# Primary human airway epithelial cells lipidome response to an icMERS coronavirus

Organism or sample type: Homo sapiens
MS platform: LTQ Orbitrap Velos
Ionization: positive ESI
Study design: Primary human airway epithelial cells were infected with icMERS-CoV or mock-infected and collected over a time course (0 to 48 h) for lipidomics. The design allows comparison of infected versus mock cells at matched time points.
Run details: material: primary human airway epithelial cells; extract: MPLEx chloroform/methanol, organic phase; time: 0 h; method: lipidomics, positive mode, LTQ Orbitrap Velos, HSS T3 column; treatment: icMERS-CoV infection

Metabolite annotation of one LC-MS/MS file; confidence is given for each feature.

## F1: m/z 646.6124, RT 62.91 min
top, 60-100%: 264.268 [C18H34N+] | high, 25-60%: 646.606 [C42H80NO3+ (precursor)],628.601 [C42H78NO2+],282.278 [C18H36NO+] | mid, 5-25%: 288.241,287.237 [C20H31O+],284.295 [C18H38NO+],280.261,265.271,262.253 [C18H32N+],252.269 [C17H34N+],203.179 [C15H23+],109.101 [C8H13+],95.085 [C7H11+]
ID: Fragments are those of a ceramide. Mass fits Cer 18:1;O2/24:2, C42H79NO3, as [M+H]+. Double-bond positions are not determined.

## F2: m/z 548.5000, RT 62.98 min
top, 60-100%: 264.268 [C18H34N+] | high, 25-60%: 548.505 [C35H66NO3+ (precursor)],282.279 [C18H36NO+],149.060 [C9H9O2+],107.049 [C7H7O+] | mid, 5-25%: 530.528,310.311 [C20H40NO+],252.270,135.117 [C10H15+],123.117 [C9H15+],111.117 [C8H15+],109.101 [C8H13+],97.101 [C7H13+],95.086 [C7H11+]
ID: Head-group and chain ions give ceramide: Cer 18:1;O2/17:2, C35H65NO3, [M+H]+. Double-bond positions are not determined.

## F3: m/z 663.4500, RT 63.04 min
top, 60-100%: 607.391 [C38H56O4P+],551.328 [C34H48O4P+],495.265 [C30H40O4P+] | mid, 5-25%: 663.454 [C42H64O4P+ (precursor)]
ID: [M+H]+ of C42H63O4P: Tris(2,4-di-tert-butylphenyl)phosphate, CC(C)(C)c1ccc(OP(=O)(Oc2ccc(C(C)(C)C)cc2C(C)(C)C)Oc2ccc(C(C)(C)C)cc2C(C)(C)C)c(C(C)(C)C)c1, or an isomer much like it. Likely class: Organic phosphoric acids and derivatives.
Structure candidates for C42H63O4P [M+H]+, most likely first: Tris(2,4-di-tert-butylphenyl)phosphate, CC(C)(C)c1ccc(OP(=O)(Oc2ccc(C(C)(C)C)cc2C(C)(C)C)Oc2ccc(C(C)(C)C)cc2C(C)(C)C)c(C(C)(C)C)c1 0.47; other 0.53

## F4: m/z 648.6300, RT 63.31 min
top, 60-100%: 648.629 [C42H82NO3+ (precursor)] | high, 25-60%: 300.290 [C18H38NO2+],282.279 [C18H36NO+],264.269 [C18H34N+] | mid, 5-25%: 631.623,630.619 [C42H80NO2+],301.293,283.283,265.254 | low, 0-5%: 349.347 [C24H45O+],252.269 [C17H34N+],109.101 [C8H13+],97.101 [C7H13+],95.086 [C7H11+]
ID: Head-group and chain ions give ceramide: Cer 18:1;O2/24:1, C42H81NO3, [M+H]+. Double-bond positions are not determined.

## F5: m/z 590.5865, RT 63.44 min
top, 60-100%: 264.268 [C18H34N+] | mid, 5-25%: 282.279 [C18H36NO+],252.268 [C17H34N+]
ID: Level 3: Cer 18:1;O2/21:0 | C39H77NO3 | [M+H-H2O]+. Double-bond positions are not determined.

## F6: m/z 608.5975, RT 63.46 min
top, 60-100%: 590.624,496.269,264.268 [C18H34N+] | high, 25-60%: 552.329,352.396,296.333,282.279 [C18H36NO+] | mid, 5-25%: 498.861,495.264,442.211,440.206,414.467,123.117 [C9H15+],111.117 [C8H15+]
ID: Fragments are those of a ceramide. Mass fits Cer 18:1;O2/21:0, C39H77NO3, as [M+H]+. Double-bond positions are not determined.

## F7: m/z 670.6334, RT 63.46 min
top, 60-100%: 282.279 [C18H36NO+] | high, 25-60%: 300.289 [C18H38NO2+],264.268 [C18H34N+] | mid, 5-25%: 652.622 [C41H82NO4+],634.612 [C41H80NO3+],270.278 [C17H36NO+],265.252 [C18H33O+],252.268 [C17H34N+] | low, 0-5%: 95.085 [C7H11+]
ID: Ion formula C41H84NO5+; adduct and structure open.

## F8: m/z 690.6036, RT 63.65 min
top, 60-100%: 391.320 [C25H43O3+],339.289 [C21H39O3+] | high, 25-60%: 184.073 [C9H12O4+•],95.085 [C7H11+] | mid, 5-25%: 655.563 [C43H75O4+],496.547,317.285 [C22H37O+],299.274 [C22H35+],140.143,135.117 [C10H15+],121.101 [C9H13+],109.101 [C8H13+],107.086 [C8H11+],97.101 [C7H13+]
ID: Ion formula C43H80NO5+; adduct and structure open. Likely class: Glycerolipids.

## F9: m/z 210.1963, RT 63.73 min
top, 60-100%: 153.138 [C9H17N2+] | high, 25-60%: 138.128 [C9H16N+] | mid, 5-25%: 193.170 [C12H21N2+],168.138,150.128 [C10H16N+],113.107 [C6H13N2+],98.096 [C6H12N+],96.081 [C6H10N+] | low, 0-5%: 192.138,164.107
ID: Ion C12H24N3+, likely [M+H]+ of C12H23N3; structure open.

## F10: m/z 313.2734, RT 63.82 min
top, 60-100%: 313.273 [C19H37O3+ (precursor)] | mid, 5-25%: 257.247 [C16H33O2+],109.101 [C8H13+],95.085 [C7H11+] | low, 0-5%: 239.236 [C16H31O+],221.226 [C16H29+],151.148 [C11H19+],137.132 [C10H17+],123.117 [C9H15+],117.091 [C6H13O2+],111.117 [C8H15+],103.075 [C5H11O2+],97.101 [C7H13+]
ID: Ion formula C19H37O3+; adduct and structure open. Likely class: Glycerolipids.

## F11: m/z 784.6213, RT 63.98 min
top, 60-100%: 393.336 [C25H45O3+],184.073 [C5H15NO4P+] | high, 25-60%: 395.351 [C25H47O3+],294.315 [C20H40N+],95.085 [C7H11+] | mid, 5-25%: 421.367 [C27H49O3+],392.292 [C20H43NO4P+],390.275 [C20H41NO4P+],292.300 [C20H38N+],135.117 [C10H15+],123.117 [C9H15+],121.101 [C9H13+],109.101 [C8H13+],97.101 [C7H13+]
ID: Ion formula C45H87NO7P+; adduct and structure open.

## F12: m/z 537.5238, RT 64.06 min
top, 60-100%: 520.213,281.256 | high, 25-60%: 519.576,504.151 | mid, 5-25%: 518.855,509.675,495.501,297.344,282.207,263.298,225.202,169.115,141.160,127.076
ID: Not annotated.

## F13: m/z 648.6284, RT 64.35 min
top, 60-100%: 265.271,264.268 [C18H34N+] | high, 25-60%: 631.622 | mid, 5-25%: 557.525,300.290 [C18H38NO2+],283.283,282.280 [C18H36NO+],149.131,135.116 [C10H15+],121.101 [C9H13+],111.117 [C8H15+],109.100 [C8H13+],97.101 [C7H13+],95.085 [C7H11+]
ID: Level 3: Cer 18:1;O2/24:1 | C42H81NO3 | [M+H]+. Double-bond positions are not determined.

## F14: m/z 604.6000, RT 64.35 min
top, 60-100%: 264.268 [C18H34N+] | mid, 5-25%: 292.299 [C20H38N+],282.279 [C18H36NO+],252.268 [C17H34N+] | low, 0-5%: 604.592
ID: Level 3: Cer 18:1;O2/22:0 | C40H79NO3 | [M+H-H2O]+.

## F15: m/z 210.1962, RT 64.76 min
top, 60-100%: 153.138 [C9H17N2+] | high, 25-60%: 138.127 [C9H16N+] | mid, 5-25%: 210.195 [C12H24N3+ (precursor)],193.170 [C12H21N2+],150.128 [C10H16N+],149.119,148.112,113.107 [C6H13N2+],98.096 [C6H12N+] | low, 0-5%: 192.138,96.081 [C6H10N+]
ID: Ion C12H24N3+, likely [M+H]+ of C12H23N3; structure open.

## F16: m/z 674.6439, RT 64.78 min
top, 60-100%: 292.299 [C20H38N+],264.268 [C18H34N+] | high, 25-60%: 337.329,336.324,311.257 [C19H35O3+] | mid, 5-25%: 656.638,310.310 [C20H40NO+],305.172,282.278 [C18H36NO+],280.299 [C19H38N+],123.117 [C9H15+],109.101 [C8H13+],97.102 [C7H13+],95.085 [C7H11+]
ID: ceramide; Cer 44:3;O2; C44H83NO3; [M+H]+. Only the total of carbons and double bonds is known.

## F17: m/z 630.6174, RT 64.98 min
top, 60-100%: 264.268 [C18H34N+] | mid, 5-25%: 282.279 [C18H36NO+],262.253 [C18H32N+],252.268 [C17H34N+]
ID: Ion formula C42H80NO2+; adduct and structure open. Likely class: Sphingolipids.

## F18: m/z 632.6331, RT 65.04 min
top, 60-100%: 632.634 [C42H82NO2+ (precursor)] | mid, 5-25%: 284.295 [C18H38NO+],266.285 [C18H36N+] | low, 0-5%: 615.629,614.625 [C42H80NO+],366.374 [C24H48NO+],349.347 [C24H45O+],285.299,267.288,123.117 [C9H15+],111.117 [C8H15+],109.101 [C8H13+],97.101 [C7H13+],95.086 [C7H11+]
ID: Ion formula C42H82NO2+; adduct and structure open.

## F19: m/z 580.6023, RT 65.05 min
top, 60-100%: 562.590 [C38H76NO+],240.268 [C16H34N+] | high, 25-60%: 268.300 [C18H38N+],95.086 [C7H11+] | mid, 5-25%: 534.560 [C36H72NO+],312.326 [C20H42NO+],296.330 [C20H42N+],286.311 [C18H40NO+],284.294 [C18H38NO+],258.279 [C16H36NO+],123.117 [C9H15+],111.117 [C8H15+],109.101 [C8H13+],97.101 [C7H13+]
ID: Ion C38H78NO2+, likely [M+H]+ of C38H77NO2; structure open.

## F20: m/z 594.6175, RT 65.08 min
top, 60-100%: 295.299 [C20H39O+],267.268 [C18H35O+] | high, 25-60%: 594.614 [C39H80NO2+ (precursor)],323.330 [C22H43O+],239.237 [C16H31O+] | mid, 5-25%: 576.607 [C39H78NO+] | low, 0-5%: 95.085 [C7H11+]
ID: Formula C39H79NO2 ([M+H]+), rings plus double bonds: 1. No structure assigned.

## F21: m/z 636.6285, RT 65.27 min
top, 60-100%: 618.607,264.268 [C18H34N+] | high, 25-60%: 352.385,300.289 [C18H38NO2+],284.294 [C18H38NO+],282.278 [C18H36NO+],252.270,95.085 [C7H11+] | mid, 5-25%: 482.810,335.341,281.245,166.798,106.888,99.080 [C6H11O+]
ID: Fragments are those of a ceramide. Mass fits Cer 18:1;O2/23:0, C41H81NO3, as [M+H]+.

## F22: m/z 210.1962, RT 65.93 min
top, 60-100%: 153.138 [C9H17N2+] | high, 25-60%: 138.127 [C9H16N+] | mid, 5-25%: 210.193,193.169 [C12H21N2+],192.138,164.107,150.127 [C10H16N+],148.112,113.107 [C6H13N2+],98.096 [C6H12N+] | low, 0-5%: 149.120,96.081 [C6H10N+]
ID: Ion C12H24N3+, likely [M+H]+ of C12H23N3; structure open.

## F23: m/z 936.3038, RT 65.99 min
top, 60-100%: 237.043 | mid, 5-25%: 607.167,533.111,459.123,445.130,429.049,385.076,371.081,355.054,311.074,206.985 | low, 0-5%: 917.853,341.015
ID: No confident match or formula.

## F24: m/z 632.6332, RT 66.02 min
top, 60-100%: 264.268 [C18H34N+] | mid, 5-25%: 292.299 [C20H38N+],282.279 [C18H36NO+],252.268 [C17H34N+] | low, 0-5%: 632.630 [C42H82NO2+ (precursor)]
ID: Fragments are those of a ceramide. Mass fits Cer 18:1;O2/24:0, C42H83NO3, as [M+H-H2O]+.

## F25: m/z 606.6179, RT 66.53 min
top, 60-100%: 284.295 [C18H38NO+] | mid, 5-25%: 340.357 [C22H46NO+],312.326 [C20H42NO+],109.101 [C8H13+],95.086 [C7H11+] | low, 0-5%: 588.607 [C40H78NO+],323.330 [C22H43O+]
ID: Best ion formula, uncertain: C40H80NO2+.

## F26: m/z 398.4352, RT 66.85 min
top, 60-100%: 398.435 [C26H56NO+ (precursor)],310.346 [C21H44N+] | high, 25-60%: 328.357 [C21H46NO+] | mid, 5-25%: 312.362 [C21H46N+],311.354
ID: Ion formula C26H56NO+; adduct and structure open.

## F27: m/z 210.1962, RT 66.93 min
top, 60-100%: 153.138 [C9H17N2+] | high, 25-60%: 138.127 [C9H16N+],98.096 [C6H12N+] | mid, 5-25%: 193.170 [C12H21N2+],192.138,168.138,164.107,150.127 [C10H16N+],148.112,113.107 [C6H13N2+],96.081 [C6H10N+] | low, 0-5%: 151.123 [C9H15N2+],150.091,149.120
ID: Ion C12H24N3+, likely [M+H]+ of C12H23N3; structure open.

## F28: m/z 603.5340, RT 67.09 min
top, 60-100%: 603.535 [C39H71O4+ (precursor)],95.086 [C7H11+] | high, 25-60%: 265.252 [C18H33O+],149.132 [C11H17+],135.117 [C10H15+],121.101 [C9H13+],109.101 [C8H13+],97.101 [C7H13+] | mid, 5-25%: 247.242 [C18H31+],163.148 [C12H19+],123.117 [C9H15+],111.117 [C8H15+],107.086 [C8H11+],93.070 [C7H9+]
ID: Ion C39H71O4+, likely [M+H-H2O]+ of C39H72O5; structure open. Likely class: Glycerolipids.

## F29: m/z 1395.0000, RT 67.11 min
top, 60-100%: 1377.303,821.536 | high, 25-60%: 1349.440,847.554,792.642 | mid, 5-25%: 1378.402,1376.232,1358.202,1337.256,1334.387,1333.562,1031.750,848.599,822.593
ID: Not annotated.

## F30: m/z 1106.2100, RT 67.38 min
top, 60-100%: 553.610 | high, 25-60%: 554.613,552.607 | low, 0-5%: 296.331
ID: Unknown.

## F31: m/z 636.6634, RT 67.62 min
top, 60-100%: 636.662 [C42H86NO2+ (precursor)],618.656 [C42H84NO+],268.299 [C18H38N+] | high, 25-60%: 368.388 [C24H50NO+],340.357 [C22H46NO+],284.294 [C18H38NO+] | mid, 5-25%: 382.369 [C24H48NO2+],326.304 [C20H40NO2+],314.305 [C19H40NO2+],312.325 [C20H42NO+],296.294 [C19H38NO+],286.310 [C18H40NO+],97.101 [C7H13+],95.086 [C7H11+]
ID: Ion C42H86NO2+, likely [M+H]+ of C42H85NO2; structure open.
Structure candidates for C42H85NO2 [M+H]+, most likely first: N-[(2S,3R)-3-hydroxyoctadecan-2-yl]tetracosanamide, CCCCCCCCCCCCCCCCCCCCCCCC(=O)NC(C)C(O)CCCCCCCCCCCCCCC 0.12; CCCCCCCCCCCCCCCCCCCCCCCC(=O)NCCC(O)CCCCCCCCCCCCCCC (in silico) 0.05; N-(1-hydroxyoctadecan-2-yl)tetracosanamide, CCCCCCCCCCCCCCCCCCCCCCCC(=O)NC(CO)CCCCCCCCCCCCCCCC 0.03; other 0.80

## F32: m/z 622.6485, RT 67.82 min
top, 60-100%: 604.638 [C41H82NO+] | high, 25-60%: 590.622 [C40H80NO+],326.378 [C22H48N+],323.330 [C22H43O+],267.268 [C18H35O+],97.101 [C7H13+] | mid, 5-25%: 366.374 [C24H48NO+],338.341 [C22H44NO+],312.326 [C20H42NO+],310.310 [C20H40NO+],298.310 [C19H40NO+],270.315 [C18H40N+],125.132 [C9H17+],111.117 [C8H15+]
ID: Ion C41H84NO2+, likely [M+H]+ of C41H83NO2; structure open.

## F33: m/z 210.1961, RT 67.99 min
top, 60-100%: 153.138 [C9H17N2+] | high, 25-60%: 138.127 [C9H16N+],98.096 [C6H12N+] | mid, 5-25%: 193.169 [C12H21N2+],192.138,168.138,164.107,150.127 [C10H16N+],150.091,149.120,148.112,113.107 [C6H13N2+],96.081 [C6H10N+] | low, 0-5%: 151.123 [C9H15N2+]
ID: Ion C12H24N3+, likely [M+H]+ of C12H23N3; structure open.
